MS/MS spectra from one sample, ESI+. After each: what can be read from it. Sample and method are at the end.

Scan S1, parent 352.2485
BIG PEAKS (over 50%) at m/z 271.2061 [C19H27O+ loss of CH7NO3].
MID-SIZE PEAKS (15 to 50%) at m/z 109.1010 [C8H13+], 121.1019 [C9H13+], 125.0965 [C8H13O+], 149.0969 [C10H13O+], 163.1125 [C11H15O+], 197.1329, 228.1393, 253.1956 [C19H25+ loss of CH9NO4], 255.2123, 299.2017 [C20H27O2+ loss of 2 H2O + NH3], 317.2107 [C20H29O3+ loss of H2O + NH3].
SMALL PEAKS (up to 15%) at m/z 95.0858 [C7H11+], 107.0859 [C8H11+], 147.1176 [C11H15+], 173.1333 [C13H17+], 289.2163 [C19H29O2+ loss of CH5NO2], 352.2515 [C20H34NO4+ precursor].
Call: Ion C20H34NO4+, likely [M+NH4]+ of C20H30O4; structure open. Estimated probability 0.97. Retention time: 5.7 min.

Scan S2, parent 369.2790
BIG PEAKS (over 50%) at m/z 369.2787 [C25H37O2+ precursor].
MID-SIZE PEAKS (15 to 50%) at m/z 95.0855 [C7H11+], 159.1174 [C12H15+], 173.1328 [C13H17+], 199.1482 [C15H19+], 227.1786, 287.1998 [C19H27O2+ loss of C6H10], 299.2008 [C20H27O2+ loss of C5H10].
SMALL PEAKS (up to 15%) at m/z 81.0702 [C6H9+], 105.0701 [C8H9+], 107.0859 [C8H11+], 109.1014 [C8H13+], 121.1015 [C9H13+], 131.0854 [C10H11+], 145.1014 [C11H13+], 175.1476 [C13H19+], 187.1478 [C14H19+], 313.2155 [C21H29O2+ loss of C4H8].
Call: Ion formula C25H37O2+; adduct and structure open. Estimated probability 0.96. Retention time: 5.7 min.

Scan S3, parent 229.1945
BIG PEAKS (over 50%) at m/z 229.1952 [C17H25+ precursor].
SMALL PEAKS (up to 15%) at m/z 81.0700 [C6H9+], 93.0700 [C7H9+], 95.0856 [C7H11+], 105.0699 [C8H9+], 107.0855 [C8H11+], 109.1014 [C8H13+], 119.0856 [C9H11+], 121.1012 [C9H13+], 131.0855 [C10H11+ loss of C7H14], 133.1012 [C10H13+ loss of C7H12], 135.1170 [C10H15+ loss of C7H10], 145.1012 [C11H13+ loss of C6H12], 147.1169 [C11H15+ loss of C6H10], 149.1322 [C11H17+ loss of C6H8], 159.1170 [C12H15+ loss of C5H10], 173.1325 [C13H17+ loss of C4H8], 187.1482 [C14H19+ loss of C3H6].
Call: Ion formula C17H25+; adduct and structure open. Estimated probability 0.99. Retention time: 5.7 min.

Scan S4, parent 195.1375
BIG PEAKS (over 50%) at m/z 81.0701 [C6H9+], 135.1169 [C10H15+ loss of C2H4O2].
MID-SIZE PEAKS (15 to 50%) at m/z 93.0700 [C7H9+], 95.0856 [C7H11+], 107.0856 [C8H11+ loss of C4H8O2], 113.9638, 135.0441, 177.1275 [C12H17O+ loss of H2O], 195.1382 [C12H19O2+ precursor].
SMALL PEAKS (up to 15%) at m/z 55.0548 [C4H7+], 58.0656, 71.9522, 79.0544 [C6H7+], 121.1012 [C9H13+ loss of C3H6O2], 131.9743, 133.1013 [C10H13+ loss of C2H6O2], 149.1326 [C11H17+ loss of CH2O2], 159.1171 [C12H15+ loss of 2 H2O].
Call: Ion C12H19O2+, likely [M+H]+ of C12H18O2; structure open. Class: Lactones. Estimated probability 0.96. Retention time: 5.7 min.

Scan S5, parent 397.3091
BIG PEAKS (over 50%) at m/z 357.2792 [C24H37O2+ loss of C3H4], 397.3100 [C27H41O2+ precursor].
MID-SIZE PEAKS (15 to 50%) at m/z 81.0702 [C6H9+], 95.0855 [C7H11+], 107.0855 [C8H11+], 109.1012 [C8H13+], 121.1011 [C9H13+], 147.1167 [C11H15+], 159.1171 [C12H15+], 161.1329 [C12H17+], 175.1484 [C13H19+], 189.1638 [C14H21+], 201.1630 [C15H21+], 272.1281, 321.2574 [C24H33+ loss of C3H8O2], 339.2682 [C24H35O+ loss of C3H6O], 357.2034, 379.3024.
Call: Ion formula C27H41O2+; adduct and structure open. Class: Steroids and steroid derivatives. Estimated probability 1.00. Retention time: 5.7 min.

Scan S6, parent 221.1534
BIG PEAKS (over 50%) at m/z 161.1326 [C12H17+ loss of C2H4O2], 221.1539 [C14H21O2+ precursor].
MID-SIZE PEAKS (15 to 50%) at m/z 93.0700 [C7H9+], 105.0700 [C8H9+], 107.0856 [C8H11+], 119.0857 [C9H11+], 159.1170 [C12H15+ loss of C2H6O2], 175.1483 [C13H19+ loss of CH2O2], 185.1326 [C14H17+ loss of 2 H2O], 203.1432 [C14H19O+ loss of H2O].
SMALL PEAKS (up to 15%) at m/z 79.0544 [C6H7+], 81.0701 [C6H9+], 95.0856 [C7H11+], 121.1010 [C9H13+], 133.1014 [C10H13+ loss of C4H8O2], 147.0805 [C10H11O+ loss of C4H10O], 161.0967 [C11H13O+ loss of C3H8O], 165.0912 [C10H13O2+ loss of C4H8].
Call: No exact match. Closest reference: Walleminone, C=C1CC(O)C(O)C(C)C(=O)CC2C1CC2(C)C ([M+H-H2O]+ 235.1693), shifted by -14.0157 (-CH2). That gives C14H21O2+. The scaffold is a hypothesis. Retention time: 5.8 min.

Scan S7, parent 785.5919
BIG PEAKS (over 50%) at m/z 357.2792 [C24H37O2+].
SMALL PEAKS (up to 15%) at m/z 81.0701 [C6H9+], 95.0856 [C7H11+], 135.1169 [C10H15+], 147.1170 [C11H15+], 149.1326 [C11H17+], 161.1327 [C12H17+], 175.1483 [C13H19+], 189.1642 [C14H21+], 195.1380 [C12H19O2+], 215.1797 [C16H23+], 221.1535 [C14H21O2+], 229.1949 [C17H25+], 243.2107 [C18H27+], 247.1695 [C16H23O2+], 321.2580 [C24H33+], 339.2684 [C24H35O+], 358.2823.
Call: Ion formula C48H81O8+; adduct and structure open. Class: Steroids and steroid derivatives. Estimated probability 1.00. Retention time: 5.8 min.
Chance of each structure for C24H40O4 [2M+H]+: Deoxycholic acid, CC(CCC(=O)O)C1CCC2C3CCC4CC(O)CCC4(C)C3CC(O)C12C: 0.30 | ChenoDeoxyCholic acid, CC(CCC(=O)O)C1CCC2C3C(O)CC4CC(O)CCC4(C)C3CCC12C: 0.13 | Hyodeoxycholic acid, CC(CCC(=O)O)C1CCC2C3CC(O)C4CC(O)CCC4(C)C3CCC12C: 0.05 | CC(CCC(=O)O)C1CCC2C3CCC4CC(O)CCC4(C)C3C(O)CC12C: 0.04 | 1beta,3alpha-Dihydroxy-5beta-cholan-24-oic Acid, CC(CCC(=O)O)C1CCC2C3CCC4CC(O)CC(O)C4(C)C3CCC12C: 0.03 | none of these: 0.45

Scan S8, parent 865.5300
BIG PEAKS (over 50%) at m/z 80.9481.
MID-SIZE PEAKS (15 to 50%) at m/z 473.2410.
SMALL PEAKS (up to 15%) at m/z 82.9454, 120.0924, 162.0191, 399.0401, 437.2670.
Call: No annotation. Retention time: 5.8 min.

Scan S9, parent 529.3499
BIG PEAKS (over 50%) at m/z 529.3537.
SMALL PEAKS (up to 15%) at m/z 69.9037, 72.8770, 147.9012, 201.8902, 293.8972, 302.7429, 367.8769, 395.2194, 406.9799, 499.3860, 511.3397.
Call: No confident match or formula. Retention time: 5.8 min.

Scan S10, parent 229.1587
BIG PEAKS (over 50%) at m/z 171.1170 [C13H15+ loss of C3H6O], 229.1590 [C16H21O+ precursor].
MID-SIZE PEAKS (15 to 50%) at m/z 147.0804 [C10H11O+ loss of C6H10], 159.1173 [C12H15+ loss of C4H6O], 169.1011 [C13H13+ loss of C3H8O], 211.1485 [C16H19+ loss of H2O].
SMALL PEAKS (up to 15%) at m/z 95.0855 [C7H11+], 105.0701 [C8H9+], 119.0858 [C9H11+], 133.1013 [C10H13+ loss of C6H8O], 145.1012 [C11H13+ loss of C5H8O], 151.0385, 156.0939, 159.0816, 172.1201, 173.0960 [C12H13O+ loss of C4H8], 173.1327 [C13H17+ loss of C3H4O].
Call: Ion formula C16H21O+; adduct and structure open. Estimated probability 1.00. Retention time: 5.8 min.

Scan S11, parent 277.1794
BIG PEAKS (over 50%) at m/z 137.0598 [C8H9O2+].
MID-SIZE PEAKS (15 to 50%) at m/z 81.0702 [C6H9+], 93.0699 [C7H9+], 107.0855 [C8H11+], 121.1012 [C9H13+], 135.1167 [C10H15+].
SMALL PEAKS (up to 15%) at m/z 67.0546 [C5H7+], 69.0703 [C5H9+], 79.0546 [C6H7+], 95.0856 [C7H11+], 109.0649 [C7H9O+], 111.0440 [C6H7O2+], 147.1170 [C11H15+], 149.0958 [C10H13O+], 161.0961 [C11H13O+], 175.1120 [C12H15O+], 233.1301, 277.1796 [C17H25O3+ precursor].
Call: Ion formula C17H25O3+; adduct and structure open. Estimated probability 1.00. Retention time: 5.8 min.

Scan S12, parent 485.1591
BIG PEAKS (over 50%) at m/z 107.0492 [C7H7O+], 195.0289 [C9H7O5+], 285.0757 [C16H13O5+], 297.0755 [C17H13O5+], 379.1177 [C22H19O6+], 391.1180 [C23H19O6+ loss of C6H6O].
MID-SIZE PEAKS (15 to 50%) at m/z 121.0649 [C8H9O+], 165.0185 [C8H5O4+], 177.0183 [C9H5O4+], 183.0289 [C8H7O5+], 271.0599 [C15H11O5+], 273.0755 [C15H13O5+], 467.3146.
SMALL PEAKS (up to 15%) at m/z 95.0491 [C6H7O+], 203.0336 [C11H7O4+], 253.0493 [C15H9O4+], 289.0703 [C15H13O6+], 392.1193.
Call: Ion C29H25O7+, likely [M+H]+ of C29H24O7; structure open. Class: Diarylheptanoids. Estimated probability 1.00. Retention time: 5.8 min.

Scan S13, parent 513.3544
BIG PEAKS (over 50%) at m/z 513.3573 [C30H50NaO5+ precursor].
SMALL PEAKS (up to 15%) at m/z 92.0542, 212.1744, 240.8583, 261.8739, 345.2426 [C22H33O3+], 361.2360 [C20H34NaO4+], 373.2327, 495.3433 [C30H48NaO4+ loss of H2O].
Call: Ion formula C30H50NaO5+; adduct and structure open. Estimated probability 0.96. Retention time: 5.9 min.

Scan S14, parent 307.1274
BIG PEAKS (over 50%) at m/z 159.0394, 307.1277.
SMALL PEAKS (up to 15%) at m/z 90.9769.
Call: No annotation. Retention time: 5.9 min.

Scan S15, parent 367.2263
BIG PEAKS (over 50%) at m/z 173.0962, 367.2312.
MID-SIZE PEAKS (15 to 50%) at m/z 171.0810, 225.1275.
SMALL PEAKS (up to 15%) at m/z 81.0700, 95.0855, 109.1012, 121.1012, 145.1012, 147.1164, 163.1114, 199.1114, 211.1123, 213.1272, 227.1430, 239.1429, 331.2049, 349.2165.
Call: No confident match or formula. Retention time: 5.9 min.

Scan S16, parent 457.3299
BIG PEAKS (over 50%) at m/z 457.3309 [C29H45O4+ precursor].
SMALL PEAKS (up to 15%) at m/z 69.0706 [C5H9+], 71.0861 [C5H11+], 81.0704 [C6H9+], 93.0704 [C7H9+], 95.0861 [C7H11+], 107.0859 [C8H11+], 109.1016 [C8H13+], 119.0861 [C9H11+], 121.1018 [C9H13+], 123.1173 [C9H15+], 135.1172 [C10H15+], 145.1010 [C11H13+], 147.1172 [C11H15+], 149.0968 [C10H13O+], 159.1162 [C12H15+], 393.3181, 439.3224 [C29H43O3+ loss of H2O].
Call: Best ion formula, uncertain: C29H45O4+. Estimated probability 0.50. Retention time: 5.9 min.

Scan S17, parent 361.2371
BIG PEAKS (over 50%) at m/z 137.0599 [C8H9O2+].
MID-SIZE PEAKS (15 to 50%) at m/z 165.0909 [C10H13O2+], 361.2339 [C22H33O4+ precursor].
SMALL PEAKS (up to 15%) at m/z 61.0232, 91.0132, 167.9944, 311.9880.
Call: Ion formula C22H33O4+; adduct and structure open. Estimated probability 0.96. Retention time: 6.0 min.

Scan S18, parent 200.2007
BIG PEAKS (over 50%) at m/z 200.2010 [C12H26NO+ precursor].
MID-SIZE PEAKS (15 to 50%) at m/z 74.0967 [C4H12N+], 100.0758 [C5H10NO+], 117.9597, 128.9512, 158.1548 [C9H20NO+ loss of C3H6].
SMALL PEAKS (up to 15%) at m/z 57.0705 [C4H9+], 64.9780, 83.0858 [C6H11+], 88.0761 [C4H10NO+], 90.9769, 102.0919 [C5H12NO+ loss of C7H14], 135.9457, 135.9705, 146.9620, 158.9621, 159.1167, 182.8412.
Call: Ion C12H26NO+, likely [M+H]+ of C12H25NO; structure open. Estimated probability 0.92. Retention time: 6.0 min.
Chance of each structure for C12H25NO [M+H]+: N,N-diethyloctanamide, CCCCCCCC(=O)N(CC)CC: 0.34 | N-methyl-N-propyloctanamide, CCCCCCCC(=O)N(C)CCC: 0.08 | Dodecanamide, CCCCCCCCCCCC(N)=O: 0.03 | none of these: 0.55

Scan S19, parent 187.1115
BIG PEAKS (over 50%) at m/z 187.1119 [C13H15O+ precursor].
MID-SIZE PEAKS (15 to 50%) at m/z 117.0699 [C9H9+ loss of C4H6O], 145.0651 [C10H9O+ loss of C3H6].
SMALL PEAKS (up to 15%) at m/z 83.0859 [C6H11+], 88.0217, 131.0857 [C10H11+ loss of C3H4O], 145.1015 [C11H13+ loss of C2H2O], 159.1169 [C12H15+ loss of CO], 172.0885 [C12H12O+•].
Call: Ion formula C13H15O+; adduct and structure open. Estimated probability 1.00. Retention time: 6.1 min.

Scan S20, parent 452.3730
BIG PEAKS (over 50%) at m/z 399.3271 [C27H43O2+ loss of 2 H2O + NH3].
MID-SIZE PEAKS (15 to 50%) at m/z 357.2793 [C24H37O2+ loss of C3H13NO2], 381.3152 [C27H41O+ loss of H9NO3].
SMALL PEAKS (up to 15%) at m/z 62.0611, 63.0180, 68.0572, 81.0701 [C6H9+], 95.0855 [C7H11+], 109.1015 [C8H13+], 161.1323 [C12H17+], 219.1387 [C14H19O2+], 300.8727, 343.1225, 389.1641, 400.3268, 406.1402.
Call: Ion formula C27H50NO4+; adduct and structure open. Class: Steroids and steroid derivatives. Estimated probability 1.00. Retention time: 6.1 min.
Chance of each structure for C27H46O4 [M+NH4]+: 3beta,12alpha-Dihydroxy-5beta-cholestan-26-oic acid, CC(CCCC(C)C1CCC2C3CCC4CC(O)CCC4(C)C3CC(O)C12C)C(=O)O: 0.13 | 3beta,7beta-Dihydroxy-5beta-cholestan-26-oic acid, CC(CCCC(C)C1CCC2C3C(O)CC4CC(O)CCC4(C)C3CCC12C)C(=O)O: 0.11 | none of these: 0.76

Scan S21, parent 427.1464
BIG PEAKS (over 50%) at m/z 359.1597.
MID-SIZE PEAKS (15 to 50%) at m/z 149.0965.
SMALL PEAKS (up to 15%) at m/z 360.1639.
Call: No confident match or formula. Retention time: 6.1 min.

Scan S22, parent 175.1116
BIG PEAKS (over 50%) at m/z 175.1118 [C12H15O+ precursor].
SMALL PEAKS (up to 15%) at m/z 54.0084, 71.0730, 87.9555, 88.0216, 91.0546 [C7H7+ loss of C5H8O], 105.0702 [C8H9+ loss of C4H6O], 107.9826, 119.0860 [C9H11+ loss of C3H4O], 130.0326, 133.1016 [C10H13+ loss of C2H2O], 135.0441, 147.1172 [C11H15+ loss of CO], 151.9391, 160.0891 [C11H12O+•].
Call: Ion formula C12H15O+; adduct and structure open. Estimated probability 0.92. Retention time: 6.1 min.
Chance of each structure for C12H14O [M+H]+: 5-(3-methylidenecyclohexa-1,5-dien-1-yl)pent-3-en-2-one, C=C1C=C(CC=CC(C)=O)C=CC1: 0.08 | 5,8-dimethyl-3,4-dihydro-1H-naphthalen-2-one, Cc1ccc(C)c2c1CCC(=O)C2: 0.06 | 4-methyl-3,5,6,7-tetrahydro-2H-cyclopenta[f][1]benzofuran, Cc1c2c(cc3c1CCO3)CCC2: 0.05 | 2-hexa-1,3,5-trienylcyclohex-2-en-1-one, C=CC=CC=CC1=CCCCC1=O: 0.03 | none of these: 0.78

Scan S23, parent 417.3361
BIG PEAKS (over 50%) at m/z 417.3369 [C27H45O3+ precursor].
MID-SIZE PEAKS (15 to 50%) at m/z 95.0856 [C7H11+], 399.3255 [C27H43O2+ loss of H2O].
SMALL PEAKS (up to 15%) at m/z 69.0702 [C5H9+], 81.0700 [C6H9+], 107.0860 [C8H11+], 109.1012 [C8H13+], 121.1013 [C9H13+], 133.1012 [C10H13+], 145.1010 [C11H13+], 147.1168 [C11H15+], 149.1325 [C11H17+], 159.1174 [C12H15+], 165.0910, 175.1121 [C12H15O+], 201.1276 [C14H17O+], 215.1802, 305.2473.
Call: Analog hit: cholestan-6-oxo-3,5-diol (LMST01010126) | CC(C)CCCC(C)C1CCC2C3CC(=O)C4(O)CC(O)CCC4(C)C3CCC12C | [M+H-H2O]+ | delta +15.9949 | +O. That gives C27H45O3+. Probably an extra oxygen (hydroxylated or oxidized form); the site is not known. The formula is firmer than the structure. Retention time: 6.2 min.

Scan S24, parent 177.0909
BIG PEAKS (over 50%) at m/z 177.0911 [C11H13O2+ precursor].
MID-SIZE PEAKS (15 to 50%) at m/z 149.0963 [C10H13O+ loss of CO].
SMALL PEAKS (up to 15%) at m/z 58.0656, 79.0543 [C6H7+ loss of C5H6O2], 81.0701 [C6H9+ loss of C5H4O2], 88.0215, 91.0545 [C7H7+ loss of C4H6O2], 93.0700 [C7H9+ loss of C4H4O2], 95.0855 [C7H11+ loss of C4H2O2], 105.0700 [C8H9+ loss of C3H4O2], 107.0857 [C8H11+ loss of C3H2O2], 119.0493 [C8H7O+ loss of C3H6O], 121.0648 [C8H9O+ loss of C3H4O], 121.1012 [C9H13+ loss of C2O2], 131.0856 [C10H11+ loss of CH2O2], 135.1169, 159.0814 [C11H11O+ loss of H2O], 162.0692.
Call: Ion formula C11H13O2+; adduct and structure open. Estimated probability 1.00. Retention time: 6.2 min.

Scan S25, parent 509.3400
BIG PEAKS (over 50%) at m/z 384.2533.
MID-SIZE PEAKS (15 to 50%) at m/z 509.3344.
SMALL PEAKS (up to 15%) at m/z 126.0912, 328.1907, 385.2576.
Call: Not annotated. Retention time: 6.2 min.

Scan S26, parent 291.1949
BIG PEAKS (over 50%) at m/z 165.0913 [C10H13O2+].
MID-SIZE PEAKS (15 to 50%) at m/z 67.0546 [C5H7+], 93.0701 [C7H9+], 107.0857 [C8H11+], 109.1013 [C8H13+], 151.1121 [C10H15O+], 171.1017 [C9H15O3+], 245.1905 [C17H25O+ loss of CH2O2], 291.1950 [C18H27O3+ precursor].
SMALL PEAKS (up to 15%) at m/z 71.0859 [C5H11+], 79.0545 [C6H7+], 81.0702 [C6H9+], 83.0859 [C6H11+], 95.0857 [C7H11+], 99.0805 [C6H11O+], 125.0962 [C8H13O+], 135.0803 [C9H11O+], 263.2003 [C17H27O2+ loss of CO].
Call: Ion formula C18H27O3+; adduct and structure open. Estimated probability 0.98. Retention time: 6.2 min.

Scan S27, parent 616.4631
BIG PEAKS (over 50%) at m/z 89.0598 [C4H9O2+], 133.0861 [C6H13O3+].
MID-SIZE PEAKS (15 to 50%) at m/z 57.0704 [C4H9+], 71.0860 [C5H11+], 85.1015 [C6H13+].
SMALL PEAKS (up to 15%) at m/z 87.0443 [C4H7O2+], 117.0906 [C6H13O2+], 177.1116 [C8H17O4+], 182.2028, 246.9091, 464.9466, 526.1724, 571.3732.
Call: Ion C30H66NO11+, likely [M+NH4]+ of C30H62O11; structure open. Class: Organooxygen compounds. Estimated probability 0.97. Retention time: 6.3 min.
Chance of each structure for C30H62O11 [M+NH4]+: CCCCCCCCCCOCCOCCOCCOCCOCCOCCOCCOCCOCCOCCO: 0.46 | none of these: 0.54

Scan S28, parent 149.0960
BIG PEAKS (over 50%) at m/z 149.0962 [C10H13O+ precursor].
MID-SIZE PEAKS (15 to 50%) at m/z 93.0698 [C7H9+ loss of C3H4O], 121.1013 [C9H13+ loss of CO].
SMALL PEAKS (up to 15%) at m/z 55.0545 [C4H7+ loss of C6H6O], 69.0703 [C5H9+ loss of C5H4O], 79.0545 [C6H7+ loss of C4H6O], 80.9481, 81.0698 [C6H9+ loss of C4H4O], 91.0545 [C7H7+ loss of C3H6O], 105.0334 [C7H5O+ loss of C3H8], 105.0702 [C8H9+ loss of C2H4O], 107.0855 [C8H11+ loss of C2H2O], 115.9943, 121.0285, 121.0651 [C8H9O+ loss of C2H4], 131.0852 [C10H11+ loss of H2O], 133.1014.
Call: Ion formula C10H13O+; adduct and structure open. Estimated probability 1.00. Retention time: 6.3 min.

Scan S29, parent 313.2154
BIG PEAKS (over 50%) at m/z 133.1011 [C10H13+], 253.1952 [C19H25+ loss of C2H4O2].
MID-SIZE PEAKS (15 to 50%) at m/z 81.0703 [C6H9+], 95.0861 [C7H11+], 159.1175 [C12H15+], 185.0961 [C13H13O+].
SMALL PEAKS (up to 15%) at m/z 69.0705 [C5H9+], 91.0549 [C7H7+], 97.1018 [C7H13+], 117.0701 [C9H9+], 119.0854 [C9H11+], 121.1015 [C9H13+], 172.1587, 173.1334 [C13H17+], 177.1675, 193.0828, 197.1333 [C15H17+], 211.1499.
Call: Ion formula C21H29O2+; adduct and structure open. Estimated probability 1.00. Retention time: 6.3 min.

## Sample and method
Species: Rattus norvegicus
MS platform: Q Exactive
Preparation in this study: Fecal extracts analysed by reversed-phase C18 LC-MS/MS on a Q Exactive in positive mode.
Sample: treatment: prebiotic diet; setting: normal light-dark cycle; material: feces
Data set: ONR Primary - Rat - fecal
